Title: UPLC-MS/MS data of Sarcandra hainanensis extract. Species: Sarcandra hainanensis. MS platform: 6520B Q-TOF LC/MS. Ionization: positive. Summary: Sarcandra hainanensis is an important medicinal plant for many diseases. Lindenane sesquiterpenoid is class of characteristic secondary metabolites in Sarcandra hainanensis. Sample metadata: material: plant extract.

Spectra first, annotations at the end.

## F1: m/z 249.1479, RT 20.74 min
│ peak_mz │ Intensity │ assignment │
│ 69.0713 │ 23 │  │
│ 81.0691 │ 31 │ C6H9+ (C9H12O3 lost) │
│ 85.0651 │ 22 │ C5H9O+ (C10H12O2 lost) │
│ 91.0538 │ 23 │ C7H7+ (C8H14O3 lost) │
│ 93.0700 │ 35 │ C7H9+ (C8H12O3 lost) │
│ 95.0851 │ 27 │ C7H11+ (C8H10O3 lost) │
│ 105.0692 │ 37 │ C8H9+ (C7H12O3 lost) │
│ 107.0870 │ 34 │  │
│ 109.1001 │ 29 │ C8H13+ (C7H8O3 lost) │
│ 111.0788 │ 25 │ C7H11O+ (C8H10O2 lost) │
│ 119.0846 │ 41 │ C9H11+ (C6H10O3 lost) │
│ 121.0987 │ 60 │  │
│ 123.1145 │ 26 │  │
│ 131.0829 │ 29 │  │
│ 133.0991 │ 24 │  │
│ 143.0840 │ 31 │ C11H11+ (C4H10O3 lost) │
│ 145.1008 │ 35 │  │
│ 157.0999 │ 35 │ C12H13+ (C3H8O3 lost) │
│ 159.1145 │ 29 │  │
│ 175.0753 │ 68 │ C11H11O2+ (C4H10O lost) │
│ 175.1064 │ 31 │  │
│ 185.1325 │ 92 │ C14H17+ (CH2O2 + H2O lost) │
│ 189.0881 │ 21 │  │
│ 189.1254 │ 30 │ C13H17O+ (C2H4O2 lost) │
│ 203.1408 │ 24 │ C14H19O+ (CH2O2 lost) │
│ 213.1269 │ 47 │ C15H17O+ (2 H2O lost) │
│ 231.1371 │ 100 │ C15H19O2+ (H2O lost) │
│ 249.1463 │ 92 │ precursor │
## F2: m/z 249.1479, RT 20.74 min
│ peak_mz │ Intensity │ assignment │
│ 55.0550 │ 34 │ C4H7+ (C11H14O3 lost) │
│ 67.0540 │ 39 │ C5H7+ (C10H14O3 lost) │
│ 79.0537 │ 41 │ C6H7+ (C9H14O3 lost) │
│ 81.0701 │ 43 │ C6H9+ (C9H12O3 lost) │
│ 91.0537 │ 61 │ C7H7+ (C8H14O3 lost) │
│ 93.0698 │ 52 │ C7H9+ (C8H12O3 lost) │
│ 95.0840 │ 25 │ C7H11+ (C8H10O3 lost) │
│ 105.0690 │ 100 │ C8H9+ (C7H12O3 lost) │
│ 107.0845 │ 33 │ C8H11+ (C7H10O3 lost) │
│ 109.1009 │ 21 │ C8H13+ (C7H8O3 lost) │
│ 111.0783 │ 24 │  │
│ 117.0687 │ 42 │ C9H9+ (C6H12O3 lost) │
│ 119.0859 │ 47 │ C9H11+ (C6H10O3 lost) │
│ 121.0627 │ 17 │ C8H9O+ (C7H12O2 lost) │
│ 121.1007 │ 23 │  │
│ 128.0598 │ 19 │  │
│ 129.0693 │ 27 │  │
│ 130.0742 │ 15 │  │
│ 131.0831 │ 30 │  │
│ 133.0999 │ 23 │  │
│ 143.0843 │ 37 │ C11H11+ (C4H10O3 lost) │
│ 145.0993 │ 41 │  │
│ 147.0777 │ 23 │  │
│ 157.1001 │ 34 │ C12H13+ (C3H8O3 lost) │
│ 159.1158 │ 17 │ C12H15+ (C3H6O3 lost) │
│ 173.0973 │ 15 │  │
│ 175.0741 │ 53 │ C11H11O2+ (C4H10O lost) │
│ 185.1295 │ 27 │  │
## F3: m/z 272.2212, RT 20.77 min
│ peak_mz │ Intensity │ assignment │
│ 69.0694 │ 14 │ C5H9+ │
│ 71.0496 │ 76 │ C4H7O+ │
│ 79.0540 │ 11 │ C6H7+ (C9H23NO3 lost) │
│ 81.0701 │ 42 │ C6H9+ (C9H21NO3 lost) │
│ 83.0854 │ 15 │ C6H11+ (C9H19NO3 lost) │
│ 91.0525 │ 12 │ C7H7+ (C8H23NO3 lost) │
│ 93.0704 │ 31 │ C7H9+ (C8H21NO3 lost) │
│ 95.0851 │ 49 │ C7H11+ (C8H19NO3 lost) │
│ 99.0799 │ 10 │ C6H11O+ (C9H19NO2 lost) │
│ 105.0700 │ 28 │ C8H9+ (C7H21NO3 lost) │
│ 107.0866 │ 23 │  │
│ 109.0998 │ 32 │ C8H13+ (C7H17NO3 lost) │
│ 119.0838 │ 10 │ C9H11+ (C6H19NO3 lost) │
│ 121.1010 │ 23 │  │
│ 123.1160 │ 12 │ C9H15+ (C6H15NO3 lost) │
│ 125.0956 │ 25 │ C8H13O+ (C7H17NO2 lost) │
│ 127.1119 │ 12 │ C8H15O+ (C7H15NO2 lost) │
│ 131.0854 │ 11 │  │
│ 133.1002 │ 100 │  │
│ 134.1046 │ 9 │  │
│ 143.1027 │ 9 │  │
│ 145.0982 │ 14 │  │
│ 147.1155 │ 13 │ C11H15+ (C4H15NO3 lost) │
│ 149.1321 │ 46 │ C11H17+ (C4H13NO3 lost) │
│ 151.1106 │ 16 │  │
│ 161.1317 │ 11 │ C12H17+ (C3H13NO3 lost) │
│ 167.1426 │ 19 │ C11H19O+ (C4H11NO2 lost) │
│ 201.1646 │ 12 │ C15H21+ (H9NO3 lost) │
## F4: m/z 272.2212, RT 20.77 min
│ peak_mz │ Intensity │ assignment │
│ 55.0552 │ 41 │ C4H7+ │
│ 57.0716 │ 10 │  │
│ 67.0551 │ 26 │ C5H7+ │
│ 69.0703 │ 29 │ C5H9+ │
│ 71.0505 │ 91 │  │
│ 73.0660 │ 9 │ C4H9O+ (C11H21NO2 lost) │
│ 79.0531 │ 40 │ C6H7+ (C9H23NO3 lost) │
│ 81.0700 │ 91 │ C6H9+ (C9H21NO3 lost) │
│ 83.0860 │ 15 │ C6H11+ (C9H19NO3 lost) │
│ 91.0538 │ 23 │ C7H7+ (C8H23NO3 lost) │
│ 93.0692 │ 55 │ C7H9+ (C8H21NO3 lost) │
│ 95.0845 │ 70 │ C7H11+ (C8H19NO3 lost) │
│ 99.0817 │ 24 │  │
│ 105.0695 │ 100 │ C8H9+ (C7H21NO3 lost) │
│ 107.0843 │ 52 │ C8H11+ (C7H19NO3 lost) │
│ 108.0900 │ 9 │  │
│ 109.0990 │ 30 │  │
│ 119.0843 │ 32 │ C9H11+ (C6H19NO3 lost) │
│ 121.0984 │ 27 │  │
│ 123.1142 │ 8 │  │
│ 125.0955 │ 8 │ C8H13O+ (C7H17NO2 lost) │
│ 131.0847 │ 18 │  │
│ 133.0988 │ 64 │  │
│ 135.1165 │ 11 │ C10H15+ (C5H15NO3 lost) │
│ 145.0986 │ 16 │  │
│ 147.1145 │ 12 │  │
│ 149.1327 │ 16 │ C11H17+ (C4H13NO3 lost) │
│ 159.1148 │ 8 │ C12H15+ (C3H15NO3 lost) │
## F5: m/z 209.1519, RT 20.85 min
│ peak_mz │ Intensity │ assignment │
│ 55.0556 │ 31 │  │
│ 67.0533 │ 56 │ C5H7+ (C8H14O2 lost) │
│ 69.0340 │ 18 │ C4H5O+ (C9H16O lost) │
│ 69.0715 │ 37 │  │
│ 71.0498 │ 37 │ C4H7O+ (C9H14O lost) │
│ 81.0708 │ 24 │ C6H9+ (C7H12O2 lost) │
│ 83.0485 │ 19 │ C5H7O+ (C8H14O lost) │
│ 83.0832 │ 25 │  │
│ 85.0293 │ 19 │ C4H5O2+ (C9H16 lost) │
│ 85.0658 │ 68 │ C5H9O+ (C8H12O lost) │
│ 91.0544 │ 71 │ C7H7+ (C6H14O2 lost) │
│ 93.0691 │ 30 │ C7H9+ (C6H12O2 lost) │
│ 95.0859 │ 47 │ C7H11+ (C6H10O2 lost) │
│ 105.0702 │ 100 │ C8H9+ (C5H12O2 lost) │
│ 107.0843 │ 91 │ C8H11+ (C5H10O2 lost) │
│ 109.0664 │ 34 │  │
│ 109.0999 │ 42 │ C8H13+ (C5H8O2 lost) │
│ 119.0840 │ 41 │ C9H11+ (C4H10O2 lost) │
│ 121.0694 │ 28 │  │
│ 121.0986 │ 36 │  │
│ 123.0817 │ 37 │  │
│ 123.1146 │ 41 │  │
│ 131.0835 │ 19 │  │
│ 133.0993 │ 70 │  │
│ 137.0979 │ 33 │  │
│ 147.1170 │ 51 │ C11H15+ (C2H6O2 lost) │
│ 149.0914 │ 18 │  │
│ 149.1296 │ 20 │  │
## F6: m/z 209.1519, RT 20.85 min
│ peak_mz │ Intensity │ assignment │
│ 53.0031 │ 9 │ C3HO+ (C10H20O lost) │
│ 53.0397 │ 20 │ C4H5+ (C9H16O2 lost) │
│ 55.0164 │ 13 │ C3H3O+ (C10H18O lost) │
│ 55.0545 │ 60 │ C4H7+ (C9H14O2 lost) │
│ 57.0356 │ 16 │  │
│ 67.0531 │ 38 │ C5H7+ (C8H14O2 lost) │
│ 68.0535 │ 10 │  │
│ 69.0698 │ 43 │ C5H9+ (C8H12O2 lost) │
│ 71.0463 │ 23 │  │
│ 77.0388 │ 34 │ C6H5+ (C7H16O2 lost) │
│ 78.0425 │ 11 │  │
│ 79.0551 │ 48 │ C6H7+ (C7H14O2 lost) │
│ 81.0683 │ 62 │ C6H9+ (C7H12O2 lost) │
│ 83.0502 │ 10 │ C5H7O+ (C8H14O lost) │
│ 85.0661 │ 20 │  │
│ 91.0536 │ 92 │ C7H7+ (C6H14O2 lost) │
│ 92.0618 │ 10 │  │
│ 93.0674 │ 41 │  │
│ 95.0500 │ 12 │ C6H7O+ (C7H14O lost) │
│ 95.0817 │ 14 │  │
│ 97.0641 │ 15 │ C6H9O+ (C7H12O lost) │
│ 105.0694 │ 100 │ C8H9+ (C5H12O2 lost) │
│ 106.0789 │ 8 │  │
│ 107.0841 │ 31 │ C8H11+ (C5H10O2 lost) │
│ 119.0849 │ 44 │ C9H11+ (C4H10O2 lost) │
│ 123.0776 │ 13 │  │
│ 129.0656 │ 9 │  │
│ 133.0964 │ 9 │  │
## F7: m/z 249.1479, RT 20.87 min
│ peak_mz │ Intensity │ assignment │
│ 81.0689 │ 23 │ C6H9+ (C9H12O3 lost) │
│ 85.0657 │ 24 │ C5H9O+ (C10H12O2 lost) │
│ 93.0707 │ 32 │ C7H9+ (C8H12O3 lost) │
│ 95.0866 │ 21 │  │
│ 105.0686 │ 43 │ C8H9+ (C7H12O3 lost) │
│ 107.0843 │ 27 │ C8H11+ (C7H10O3 lost) │
│ 119.0849 │ 42 │ C9H11+ (C6H10O3 lost) │
│ 121.0991 │ 27 │  │
│ 123.0808 │ 24 │ C8H11O+ (C7H10O2 lost) │
│ 131.0846 │ 35 │  │
│ 133.1006 │ 26 │  │
│ 143.0836 │ 33 │ C11H11+ (C4H10O3 lost) │
│ 145.1001 │ 52 │  │
│ 147.0795 │ 18 │ C10H11O+ (C5H10O2 lost) │
│ 147.1162 │ 26 │ C11H15+ (C4H6O3 lost) │
│ 157.0990 │ 46 │ C12H13+ (C3H8O3 lost) │
│ 161.1328 │ 22 │ C12H17+ (C3H4O3 lost) │
│ 173.0942 │ 32 │ C12H13O+ (C3H8O2 lost) │
│ 175.0779 │ 58 │  │
│ 175.1349 │ 19 │  │
│ 185.1305 │ 96 │ C14H17+ (CH2O2 + H2O lost) │
│ 189.1281 │ 19 │ C13H17O+ (C2H4O2 lost) │
│ 191.1204 │ 19 │  │
│ 203.1407 │ 33 │ C14H19O+ (CH2O2 lost) │
│ 213.1249 │ 50 │ C15H17O+ (2 H2O lost) │
│ 231.1356 │ 100 │ C15H19O2+ (H2O lost) │
│ 232.1410 │ 26 │  │
│ 249.1469 │ 92 │ precursor │
## F8: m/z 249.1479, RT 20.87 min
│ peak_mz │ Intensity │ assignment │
│ 55.0548 │ 35 │ C4H7+ (C11H14O3 lost) │
│ 67.0544 │ 50 │ C5H7+ (C10H14O3 lost) │
│ 77.0393 │ 33 │ C6H5+ (C9H16O3 lost) │
│ 79.0547 │ 41 │ C6H7+ (C9H14O3 lost) │
│ 81.0691 │ 44 │ C6H9+ (C9H12O3 lost) │
│ 85.0622 │ 28 │  │
│ 91.0546 │ 90 │ C7H7+ (C8H14O3 lost) │
│ 93.0701 │ 59 │ C7H9+ (C8H12O3 lost) │
│ 95.0833 │ 46 │  │
│ 105.0702 │ 90 │ C8H9+ (C7H12O3 lost) │
│ 107.0843 │ 53 │ C8H11+ (C7H10O3 lost) │
│ 117.0689 │ 46 │ C9H9+ (C6H12O3 lost) │
│ 119.0843 │ 81 │ C9H11+ (C6H10O3 lost) │
│ 121.0999 │ 38 │  │
│ 128.0576 │ 31 │  │
│ 129.0676 │ 38 │  │
│ 130.0757 │ 29 │  │
│ 131.0850 │ 39 │  │
│ 133.0993 │ 49 │  │
│ 142.0758 │ 34 │  │
│ 143.0841 │ 50 │ C11H11+ (C4H10O3 lost) │
│ 145.1008 │ 100 │  │
│ 147.1128 │ 29 │  │
│ 157.0991 │ 53 │ C12H13+ (C3H8O3 lost) │
│ 159.1119 │ 28 │  │
│ 173.0959 │ 33 │ C12H13O+ (C3H8O2 lost) │
│ 175.0760 │ 62 │ C11H11O2+ (C4H10O lost) │
│ 185.1316 │ 53 │ C14H17+ (CH2O2 + H2O lost) │
## F9: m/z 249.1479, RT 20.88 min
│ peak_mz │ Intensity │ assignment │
│ 55.0549 │ 31 │ C4H7+ (C11H14O3 lost) │
│ 67.0542 │ 33 │ C5H7+ (C10H14O3 lost) │
│ 77.0386 │ 36 │ C6H5+ (C9H16O3 lost) │
│ 79.0537 │ 65 │ C6H7+ (C9H14O3 lost) │
│ 81.0687 │ 41 │ C6H9+ (C9H12O3 lost) │
│ 91.0535 │ 96 │ C7H7+ (C8H14O3 lost) │
│ 92.0555 │ 13 │  │
│ 93.0693 │ 33 │ C7H9+ (C8H12O3 lost) │
│ 95.0834 │ 14 │  │
│ 103.0516 │ 15 │  │
│ 105.0686 │ 100 │ C8H9+ (C7H12O3 lost) │
│ 107.0820 │ 20 │  │
│ 115.0537 │ 30 │ C9H7+ (C6H14O3 lost) │
│ 116.0605 │ 22 │  │
│ 117.0690 │ 45 │ C9H9+ (C6H12O3 lost) │
│ 119.0842 │ 52 │ C9H11+ (C6H10O3 lost) │
│ 121.0662 │ 23 │  │
│ 128.0623 │ 32 │  │
│ 129.0696 │ 40 │  │
│ 130.0763 │ 24 │  │
│ 131.0832 │ 18 │  │
│ 141.0677 │ 15 │  │
│ 142.0749 │ 28 │  │
│ 143.0837 │ 23 │ C11H11+ (C4H10O3 lost) │
│ 145.1006 │ 18 │  │
│ 147.0804 │ 23 │ C10H11O+ (C5H10O2 lost) │
│ 155.0826 │ 14 │  │
│ 175.0735 │ 19 │ C11H11O2+ (C4H10O lost) │
## F10: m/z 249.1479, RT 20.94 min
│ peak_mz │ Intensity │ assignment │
│ 69.0705 │ 34 │ C5H9+ (C10H12O3 lost) │
│ 81.0706 │ 61 │ C6H9+ (C9H12O3 lost) │
│ 91.0541 │ 69 │ C7H7+ (C8H14O3 lost) │
│ 93.0696 │ 68 │ C7H9+ (C8H12O3 lost) │
│ 95.0858 │ 49 │ C7H11+ (C8H10O3 lost) │
│ 105.0696 │ 69 │ C8H9+ (C7H12O3 lost) │
│ 107.0845 │ 66 │ C8H11+ (C7H10O3 lost) │
│ 109.0627 │ 33 │ C7H9O+ (C8H12O2 lost) │
│ 119.0842 │ 67 │ C9H11+ (C6H10O3 lost) │
│ 121.0648 │ 38 │ C8H9O+ (C7H12O2 lost) │
│ 121.0972 │ 37 │  │
│ 131.0840 │ 54 │  │
│ 133.0985 │ 80 │  │
│ 143.0842 │ 42 │ C11H11+ (C4H10O3 lost) │
│ 145.1001 │ 87 │  │
│ 147.0822 │ 40 │  │
│ 147.1134 │ 67 │  │
│ 157.0983 │ 54 │  │
│ 159.1132 │ 37 │  │
│ 161.1291 │ 44 │  │
│ 175.0729 │ 57 │ C11H11O2+ (C4H10O lost) │
│ 175.1036 │ 35 │  │
│ 185.1319 │ 100 │ C14H17+ (CH2O2 + H2O lost) │
│ 191.1028 │ 34 │  │
│ 203.1445 │ 32 │  │
│ 213.1285 │ 42 │  │
│ 231.1370 │ 93 │ C15H19O2+ (H2O lost) │
│ 249.1488 │ 54 │ precursor │
## F11: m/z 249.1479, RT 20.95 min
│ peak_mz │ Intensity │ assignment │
│ 55.0547 │ 25 │ C4H7+ (C11H14O3 lost) │
│ 57.0691 │ 18 │ C4H9+ (C11H12O3 lost) │
│ 67.0545 │ 41 │ C5H7+ (C10H14O3 lost) │
│ 69.0705 │ 29 │ C5H9+ (C10H12O3 lost) │
│ 79.0544 │ 40 │ C6H7+ (C9H14O3 lost) │
│ 81.0691 │ 56 │ C6H9+ (C9H12O3 lost) │
│ 91.0545 │ 86 │ C7H7+ (C8H14O3 lost) │
│ 93.0691 │ 45 │ C7H9+ (C8H12O3 lost) │
│ 95.0850 │ 52 │ C7H11+ (C8H10O3 lost) │
│ 105.0684 │ 100 │ C8H9+ (C7H12O3 lost) │
│ 107.0846 │ 43 │ C8H11+ (C7H10O3 lost) │
│ 117.0677 │ 36 │  │
│ 119.0849 │ 82 │ C9H11+ (C6H10O3 lost) │
│ 128.0581 │ 32 │  │
│ 129.0659 │ 44 │  │
│ 131.0838 │ 38 │  │
│ 133.0984 │ 48 │  │
│ 142.0751 │ 22 │  │
│ 143.0828 │ 33 │  │
│ 144.0885 │ 18 │  │
│ 145.0998 │ 61 │  │
│ 147.0767 │ 20 │  │
│ 147.1127 │ 27 │  │
│ 157.0980 │ 28 │  │
│ 159.1142 │ 18 │  │
│ 173.0963 │ 18 │ C12H13O+ (C3H8O2 lost) │
│ 175.0757 │ 32 │ C11H11O2+ (C4H10O lost) │
│ 185.1294 │ 21 │  │
## F12: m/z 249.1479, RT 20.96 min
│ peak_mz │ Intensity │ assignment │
│ 53.0405 │ 10 │  │
│ 55.0549 │ 23 │ C4H7+ (C11H14O3 lost) │
│ 67.0545 │ 21 │ C5H7+ (C10H14O3 lost) │
│ 69.0691 │ 10 │ C5H9+ (C10H12O3 lost) │
│ 77.0383 │ 18 │ C6H5+ (C9H16O3 lost) │
│ 79.0544 │ 26 │ C6H7+ (C9H14O3 lost) │
│ 81.0698 │ 27 │ C6H9+ (C9H12O3 lost) │
│ 91.0542 │ 100 │ C7H7+ (C8H14O3 lost) │
│ 92.0600 │ 11 │  │
│ 93.0699 │ 29 │ C7H9+ (C8H12O3 lost) │
│ 95.0478 │ 10 │ C6H7O+ (C9H14O2 lost) │
│ 95.0823 │ 13 │  │
│ 103.0539 │ 12 │ C8H7+ (C7H14O3 lost) │
│ 105.0682 │ 54 │ C8H9+ (C7H12O3 lost) │
│ 107.0842 │ 9 │ C8H11+ (C7H10O3 lost) │
│ 115.0507 │ 19 │  │
│ 116.0594 │ 8 │  │
│ 117.0707 │ 29 │ C9H9+ (C6H12O3 lost) │
│ 119.0845 │ 22 │ C9H11+ (C6H10O3 lost) │
│ 127.0523 │ 9 │ C10H7+ (C5H14O3 lost) │
│ 128.0616 │ 26 │  │
│ 129.0679 │ 21 │  │
│ 130.0773 │ 20 │  │
│ 131.0811 │ 16 │  │
│ 141.0667 │ 18 │  │
│ 142.0744 │ 19 │  │
│ 143.0820 │ 14 │  │
│ 145.0970 │ 12 │  │
## F13: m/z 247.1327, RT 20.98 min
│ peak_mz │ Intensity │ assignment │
│ 81.0705 │ 54 │ C6H9+ (C9H10O3 lost) │
│ 91.0543 │ 34 │ C7H7+ (C8H12O3 lost) │
│ 105.0695 │ 97 │ C8H9+ (C7H10O3 lost) │
│ 109.0645 │ 38 │ C7H9O+ (C8H10O2 lost) │
│ 119.0852 │ 37 │ C9H11+ (C6H8O3 lost) │
│ 131.0845 │ 100 │  │
│ 133.0626 │ 50 │ C9H9O+ (C6H10O2 lost) │
│ 133.0965 │ 47 │  │
│ 143.0846 │ 39 │ C11H11+ (C4H8O3 lost) │
│ 145.0630 │ 45 │ C10H9O+ (C5H10O2 lost) │
│ 145.0998 │ 99 │  │
│ 157.0992 │ 38 │ C12H13+ (C3H6O3 lost) │
│ 159.0768 │ 45 │  │
│ 159.1129 │ 52 │  │
│ 161.0580 │ 42 │ C10H9O2+ (C5H10O lost) │
│ 161.0936 │ 36 │  │
│ 161.1298 │ 51 │  │
│ 168.0920 │ 33 │  │
│ 173.0933 │ 37 │  │
│ 173.1303 │ 67 │ C13H17+ (C2H2O3 lost) │
│ 175.1106 │ 33 │ C12H15O+ (C3H4O2 lost) │
│ 183.1160 │ 40 │ C14H15+ (CH2O2 + H2O lost) │
│ 185.1282 │ 39 │  │
│ 187.1058 │ 32 │  │
│ 189.0849 │ 33 │  │
│ 201.1261 │ 54 │ C14H17O+ (CH2O2 lost) │
│ 231.1396 │ 38 │  │
│ 247.1342 │ 33 │ precursor │
## F14: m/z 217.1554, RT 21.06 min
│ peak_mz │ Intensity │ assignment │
│ 55.0568 │ 37 │  │
│ 56.0556 │ 13 │  │
│ 67.0543 │ 48 │ C5H7+ (C10H14O lost) │
│ 69.0709 │ 45 │ C5H9+ (C10H12O lost) │
│ 77.0393 │ 38 │ C6H5+ (C9H16O lost) │
│ 79.0544 │ 26 │ C6H7+ (C9H14O lost) │
│ 81.0700 │ 52 │ C6H9+ (C9H12O lost) │
│ 91.0546 │ 82 │ C7H7+ (C8H14O lost) │
│ 93.0693 │ 41 │ C7H9+ (C8H12O lost) │
│ 95.0854 │ 33 │ C7H11+ (C8H10O lost) │
│ 105.0689 │ 100 │ C8H9+ (C7H12O lost) │
│ 107.0848 │ 34 │ C8H11+ (C7H10O lost) │
│ 109.0626 │ 17 │  │
│ 115.0530 │ 23 │ C9H7+ (C6H14O lost) │
│ 117.0711 │ 13 │  │
│ 119.0859 │ 59 │ C9H11+ (C6H10O lost) │
│ 121.0977 │ 20 │  │
│ 128.0591 │ 34 │  │
│ 129.0710 │ 35 │  │
│ 130.0725 │ 20 │  │
│ 131.0836 │ 42 │  │
│ 132.0870 │ 17 │  │
│ 133.1001 │ 19 │  │
│ 142.0752 │ 29 │  │
│ 143.0824 │ 36 │  │
│ 144.0956 │ 15 │  │
│ 145.1004 │ 38 │  │
│ 157.1033 │ 14 │  │
## F15: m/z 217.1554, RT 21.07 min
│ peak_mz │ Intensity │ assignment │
│ 53.0380 │ 12 │ C4H5+ (C11H16O lost) │
│ 55.0175 │ 9 │ C3H3O+ (C12H18 lost) │
│ 55.0540 │ 37 │ C4H7+ (C11H14O lost) │
│ 65.0392 │ 27 │ C5H5+ (C10H16O lost) │
│ 67.0529 │ 25 │ C5H7+ (C10H14O lost) │
│ 69.0677 │ 10 │  │
│ 77.0394 │ 52 │ C6H5+ (C9H16O lost) │
│ 78.0460 │ 10 │  │
│ 79.0528 │ 65 │ C6H7+ (C9H14O lost) │
│ 81.0701 │ 27 │ C6H9+ (C9H12O lost) │
│ 91.0537 │ 100 │ C7H7+ (C8H14O lost) │
│ 92.0589 │ 14 │  │
│ 93.0697 │ 13 │ C7H9+ (C8H12O lost) │
│ 105.0695 │ 68 │ C8H9+ (C7H12O lost) │
│ 107.0802 │ 14 │  │
│ 115.0525 │ 23 │ C9H7+ (C6H14O lost) │
│ 116.0574 │ 12 │  │
│ 117.0669 │ 43 │  │
│ 119.0856 │ 26 │ C9H11+ (C6H10O lost) │
│ 128.0627 │ 31 │  │
│ 129.0675 │ 46 │  │
│ 130.0757 │ 26 │  │
│ 131.0814 │ 16 │  │
│ 141.0654 │ 26 │  │
│ 142.0736 │ 30 │  │
│ 143.0824 │ 12 │  │
│ 145.0984 │ 10 │  │
│ 154.0725 │ 11 │  │
## F16: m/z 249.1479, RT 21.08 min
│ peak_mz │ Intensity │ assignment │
│ 55.0541 │ 36 │ C4H7+ (C11H14O3 lost) │
│ 67.0549 │ 21 │ C5H7+ (C10H14O3 lost) │
│ 69.0715 │ 19 │  │
│ 77.0392 │ 21 │ C6H5+ (C9H16O3 lost) │
│ 79.0544 │ 26 │ C6H7+ (C9H14O3 lost) │
│ 81.0705 │ 54 │ C6H9+ (C9H12O3 lost) │
│ 91.0535 │ 78 │ C7H7+ (C8H14O3 lost) │
│ 93.0684 │ 46 │ C7H9+ (C8H12O3 lost) │
│ 95.0836 │ 20 │ C7H11+ (C8H10O3 lost) │
│ 105.0683 │ 100 │ C8H9+ (C7H12O3 lost) │
│ 107.0859 │ 36 │ C8H11+ (C7H10O3 lost) │
│ 115.0553 │ 11 │  │
│ 117.0690 │ 22 │ C9H9+ (C6H12O3 lost) │
│ 119.0852 │ 91 │ C9H11+ (C6H10O3 lost) │
│ 121.0987 │ 10 │  │
│ 128.0609 │ 17 │  │
│ 129.0693 │ 23 │  │
│ 130.0747 │ 11 │  │
│ 131.0845 │ 38 │  │
│ 133.0989 │ 53 │  │
│ 142.0766 │ 18 │  │
│ 143.0847 │ 22 │ C11H11+ (C4H10O3 lost) │
│ 145.0993 │ 41 │  │
│ 147.0797 │ 16 │ C10H11O+ (C5H10O2 lost) │
│ 147.1127 │ 20 │  │
│ 157.0988 │ 27 │ C12H13+ (C3H8O3 lost) │
│ 159.1160 │ 10 │ C12H15+ (C3H6O3 lost) │
│ 161.1263 │ 22 │  │
## F17: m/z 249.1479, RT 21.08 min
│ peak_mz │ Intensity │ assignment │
│ 53.0416 │ 9 │  │
│ 55.0544 │ 19 │ C4H7+ (C11H14O3 lost) │
│ 67.0550 │ 36 │ C5H7+ (C10H14O3 lost) │
│ 77.0388 │ 40 │ C6H5+ (C9H16O3 lost) │
│ 79.0545 │ 41 │ C6H7+ (C9H14O3 lost) │
│ 81.0707 │ 13 │ C6H9+ (C9H12O3 lost) │
│ 91.0540 │ 100 │ C7H7+ (C8H14O3 lost) │
│ 92.0572 │ 9 │  │
│ 93.0706 │ 25 │ C7H9+ (C8H12O3 lost) │
│ 95.0492 │ 9 │ C6H7O+ (C9H14O2 lost) │
│ 95.0831 │ 18 │  │
│ 105.0701 │ 76 │ C8H9+ (C7H12O3 lost) │
│ 107.0870 │ 12 │  │
│ 115.0528 │ 17 │ C9H7+ (C6H14O3 lost) │
│ 116.0613 │ 11 │  │
│ 117.0694 │ 34 │ C9H9+ (C6H12O3 lost) │
│ 119.0853 │ 39 │ C9H11+ (C6H10O3 lost) │
│ 121.0644 │ 13 │ C8H9O+ (C7H12O2 lost) │
│ 128.0628 │ 17 │  │
│ 129.0680 │ 21 │  │
│ 131.0835 │ 28 │  │
│ 133.1006 │ 17 │  │
│ 141.0678 │ 15 │  │
│ 142.0763 │ 19 │  │
│ 143.0840 │ 16 │ C11H11+ (C4H10O3 lost) │
│ 145.0994 │ 12 │  │
│ 155.0845 │ 11 │ C12H11+ (C3H10O3 lost) │
│ 157.0975 │ 10 │  │
## F18: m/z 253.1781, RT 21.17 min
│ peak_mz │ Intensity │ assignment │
│ 55.0575 │ 31 │  │
│ 69.0685 │ 30 │ C5H9+ (C10H16O3 lost) │
│ 71.0509 │ 49 │  │
│ 81.0706 │ 88 │ C6H9+ (C9H16O3 lost) │
│ 85.0658 │ 39 │ C5H9O+ (C10H16O2 lost) │
│ 91.0559 │ 26 │  │
│ 93.0691 │ 76 │ C7H9+ (C8H16O3 lost) │
│ 95.0830 │ 60 │  │
│ 97.0980 │ 29 │  │
│ 99.0440 │ 53 │ C5H7O2+ (C10H18O lost) │
│ 105.0684 │ 70 │ C8H9+ (C7H16O3 lost) │
│ 107.0860 │ 77 │ C8H11+ (C7H14O3 lost) │
│ 109.1009 │ 77 │ C8H13+ (C7H12O3 lost) │
│ 119.0827 │ 90 │  │
│ 121.0994 │ 61 │  │
│ 123.0779 │ 32 │  │
│ 131.0860 │ 30 │  │
│ 133.0997 │ 100 │  │
│ 135.1116 │ 30 │  │
│ 145.0993 │ 47 │  │
│ 147.1142 │ 51 │  │
│ 148.1176 │ 27 │  │
│ 149.0942 │ 38 │ C10H13O+ (C5H12O2 lost) │
│ 149.1278 │ 43 │  │
│ 157.0990 │ 43 │ C12H13+ (C3H12O3 lost) │
│ 159.1168 │ 49 │ C12H15+ (C3H10O3 lost) │
│ 161.1165 │ 26 │ C8H17O3+ (C7H8 lost) │
│ 175.1474 │ 37 │ C13H19+ (C2H6O3 lost) │
## F19: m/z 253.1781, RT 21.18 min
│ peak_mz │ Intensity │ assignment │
│ 55.0537 │ 61 │ C4H7+ (C11H18O3 lost) │
│ 67.0548 │ 56 │ C5H7+ (C10H18O3 lost) │
│ 69.0686 │ 38 │ C5H9+ (C10H16O3 lost) │
│ 71.0497 │ 29 │ C4H7O+ (C11H18O2 lost) │
│ 77.0384 │ 26 │ C6H5+ (C9H20O3 lost) │
│ 79.0539 │ 49 │ C6H7+ (C9H18O3 lost) │
│ 81.0704 │ 78 │ C6H9+ (C9H16O3 lost) │
│ 85.0661 │ 27 │  │
│ 91.0536 │ 71 │ C7H7+ (C8H18O3 lost) │
│ 93.0687 │ 67 │ C7H9+ (C8H16O3 lost) │
│ 95.0853 │ 54 │ C7H11+ (C8H14O3 lost) │
│ 99.0390 │ 17 │  │
│ 105.0696 │ 100 │ C8H9+ (C7H16O3 lost) │
│ 107.0853 │ 42 │ C8H11+ (C7H14O3 lost) │
│ 109.0599 │ 16 │  │
│ 109.1002 │ 19 │ C8H13+ (C7H12O3 lost) │
│ 117.0694 │ 19 │ C9H9+ (C6H16O3 lost) │
│ 119.0854 │ 55 │ C9H11+ (C6H14O3 lost) │
│ 121.0627 │ 24 │ C8H9O+ (C7H16O2 lost) │
│ 121.0946 │ 19 │  │
│ 123.0808 │ 32 │ C8H11O+ (C7H14O2 lost) │
│ 129.0686 │ 15 │  │
│ 131.0830 │ 37 │  │
│ 133.0962 │ 28 │  │
│ 142.0739 │ 17 │  │
│ 143.0831 │ 16 │  │
│ 156.0872 │ 19 │  │
│ 157.1005 │ 14 │ C12H13+ (C3H12O3 lost) │
## F20: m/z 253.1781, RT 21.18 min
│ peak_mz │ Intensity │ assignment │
│ 55.0193 │ 47 │  │
│ 55.0539 │ 49 │ C4H7+ (C11H18O3 lost) │
│ 57.0701 │ 24 │ C4H9+ (C11H16O3 lost) │
│ 59.0473 │ 29 │ C3H7O+ (C12H18O2 lost) │
│ 67.0550 │ 73 │ C5H7+ (C10H18O3 lost) │
│ 69.0697 │ 22 │ C5H9+ (C10H16O3 lost) │
│ 77.0396 │ 37 │ C6H5+ (C9H20O3 lost) │
│ 78.0427 │ 14 │  │
│ 79.0549 │ 77 │ C6H7+ (C9H18O3 lost) │
│ 81.0695 │ 90 │ C6H9+ (C9H16O3 lost) │
│ 91.0534 │ 97 │ C7H7+ (C8H18O3 lost) │
│ 93.0694 │ 64 │ C7H9+ (C8H16O3 lost) │
│ 95.0836 │ 35 │ C7H11+ (C8H14O3 lost) │
│ 103.0506 │ 15 │  │
│ 105.0693 │ 100 │ C8H9+ (C7H16O3 lost) │
│ 106.0741 │ 20 │  │
│ 107.0854 │ 56 │ C8H11+ (C7H14O3 lost) │
│ 109.0996 │ 16 │ C8H13+ (C7H12O3 lost) │
│ 116.0550 │ 15 │  │
│ 117.0667 │ 46 │  │
│ 119.0848 │ 65 │ C9H11+ (C6H14O3 lost) │
│ 121.1000 │ 15 │  │
│ 131.0856 │ 23 │  │
│ 133.0977 │ 30 │  │
│ 135.1073 │ 16 │  │
│ 141.0670 │ 15 │  │
│ 143.0801 │ 25 │  │
│ 144.0895 │ 23 │  │
## F21: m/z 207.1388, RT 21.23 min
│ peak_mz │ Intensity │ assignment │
│ 55.0526 │ 35 │ C4H7+ (C9H12O2 lost) │
│ 57.0327 │ 19 │ C3H5O+ (C10H14O lost) │
│ 69.0344 │ 33 │ C4H5O+ (C9H14O lost) │
│ 69.0696 │ 49 │ C5H9+ (C8H10O2 lost) │
│ 71.0501 │ 24 │ C4H7O+ (C9H12O lost) │
│ 81.0736 │ 19 │  │
│ 91.0532 │ 69 │ C7H7+ (C6H12O2 lost) │
│ 93.0679 │ 47 │ C7H9+ (C6H10O2 lost) │
│ 95.0490 │ 24 │ C6H7O+ (C7H12O lost) │
│ 95.0848 │ 51 │ C7H11+ (C6H8O2 lost) │
│ 105.0691 │ 67 │ C8H9+ (C5H10O2 lost) │
│ 107.0441 │ 17 │  │
│ 107.0851 │ 43 │ C8H11+ (C5H8O2 lost) │
│ 119.0854 │ 100 │ C9H11+ (C4H8O2 lost) │
│ 121.0600 │ 24 │  │
│ 121.1006 │ 35 │  │
│ 123.1149 │ 20 │ C9H15+ (C4H4O2 lost) │
│ 128.0617 │ 24 │  │
│ 131.0797 │ 23 │  │
│ 133.0996 │ 78 │  │
│ 145.0986 │ 28 │  │
│ 147.1211 │ 27 │  │
│ 149.0918 │ 45 │  │
│ 149.1260 │ 29 │  │
│ 149.1482 │ 20 │  │
│ 165.1225 │ 17 │  │
│ 175.1115 │ 44 │ C12H15O+ (CH4O lost) │
│ 207.1357 │ 41 │ precursor │
## F22: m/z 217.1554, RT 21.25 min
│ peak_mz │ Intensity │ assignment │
│ 55.0541 │ 39 │ C4H7+ (C11H14O lost) │
│ 67.0542 │ 19 │ C5H7+ (C10H14O lost) │
│ 81.0698 │ 38 │ C6H9+ (C9H12O lost) │
│ 83.0506 │ 34 │  │
│ 91.0535 │ 44 │ C7H7+ (C8H14O lost) │
│ 93.0708 │ 48 │ C7H9+ (C8H12O lost) │
│ 95.0850 │ 23 │ C7H11+ (C8H10O lost) │
│ 105.0688 │ 100 │ C8H9+ (C7H12O lost) │
│ 107.0851 │ 41 │ C8H11+ (C7H10O lost) │
│ 109.1013 │ 29 │ C8H13+ (C7H8O lost) │
│ 117.0704 │ 20 │ C9H9+ (C6H12O lost) │
│ 119.0857 │ 80 │ C9H11+ (C6H10O lost) │
│ 121.0997 │ 24 │  │
│ 128.0578 │ 26 │  │
│ 129.0717 │ 18 │  │
│ 131.0836 │ 59 │  │
│ 133.0994 │ 47 │  │
│ 142.0760 │ 33 │  │
│ 143.0839 │ 45 │ C11H11+ (C4H10O lost) │
│ 144.0875 │ 19 │  │
│ 145.1010 │ 65 │  │
│ 147.0774 │ 18 │  │
│ 147.1187 │ 29 │  │
│ 157.0990 │ 57 │ C12H13+ (C3H8O lost) │
│ 158.1062 │ 23 │  │
│ 159.1146 │ 52 │ C12H15+ (C3H6O lost) │
│ 173.1240 │ 25 │  │
│ 199.1439 │ 33 │  │

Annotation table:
F1 (249.1479): Ion C15H21O3+, likely [M+H]+ of C15H20O3; structure open.
F2 (249.1479): Composition C15H21O3+; not identified further.
F3 (272.2212): Ion C15H30NO3+, likely [M+NH4]+ of C15H26O3; structure open.
F4 (272.2212): Ion C15H30NO3+, likely [M+NH4]+ of C15H26O3; structure open.
F5 (209.1519): Composition C13H21O2+; not identified further.
F6 (209.1519): Composition C13H21O2+; not identified further.
F7 (249.1479): Ion C15H21O3+, likely [M+H]+ of C15H20O3; structure open.
F8 (249.1479): Ion C15H21O3+, likely [M+H]+ of C15H20O3; structure open. Class: Prenol lipids.
F9 (249.1479): Ion C15H21O3+, likely [M+H]+ of C15H20O3; structure open.
F10 (249.1479): Ion C15H21O3+, likely [M+H]+ of C15H20O3; structure open.
F11 (249.1479): Ion C15H21O3+, likely [M+H]+ of C15H20O3; structure open.
F12 (249.1479): Ion C15H21O3+, likely [M+H]+ of C15H20O3; structure open.
F13 (247.1327): Composition C15H19O3+; not identified further.
F14 (217.1554): Composition C15H21O+; not identified further.
F15 (217.1554): Composition C15H21O+; not identified further.
F16 (249.1479): Ion C15H21O3+, likely [M+H]+ of C15H20O3; structure open.
F17 (249.1479): Ion C15H21O3+, likely [M+H]+ of C15H20O3; structure open.
F18 (253.1781): Composition C15H25O3+; not identified further.
F19 (253.1781): Ion C15H25O3+, likely [M+H]+ of C15H24O3; structure open.
F20 (253.1781): Ion C15H25O3+, likely [M+H]+ of C15H24O3; structure open.
F21 (207.1388): Composition C13H19O2+; not identified further.
Chance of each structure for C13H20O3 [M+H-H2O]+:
Methyl jasmonate, CCC=CCC1C(=O)CCC1CC(=O)OC: 12%
other: 88%
F22 (217.1554): Composition C15H21O+; not identified further.
